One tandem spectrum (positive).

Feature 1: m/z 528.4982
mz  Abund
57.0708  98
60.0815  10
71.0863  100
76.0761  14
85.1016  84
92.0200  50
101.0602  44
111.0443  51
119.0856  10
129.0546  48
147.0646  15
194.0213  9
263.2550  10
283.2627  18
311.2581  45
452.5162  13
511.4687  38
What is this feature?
Peaks explained: 85.1016 C6H13+, 71.0863 C5H11+, 57.0708 C4H9+. Likely formula C32H62O4 ([M+NH4]+, ion C32H66NO4+). Confidence 0.97. Retention time: 707 s.
Candidates for C32H62O4 [M+NH4]+, with the chance of each: ditridecyl hexanedioate, CCCCCCCCCCCCCOC(=O)CCCCC(=O)OCCCCCCCCCCCCC, p=0.06 | bis(11-methyldodecyl) hexanedioate, CC(C)CCCCCCCCCCOC(=O)CCCCC(=O)OCCCCCCCCCCC(C)C, p=0.05 | not listed, p=0.89

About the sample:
Organism or sample type: Homo sapiens
Instrument: Q-Exactive MS
Study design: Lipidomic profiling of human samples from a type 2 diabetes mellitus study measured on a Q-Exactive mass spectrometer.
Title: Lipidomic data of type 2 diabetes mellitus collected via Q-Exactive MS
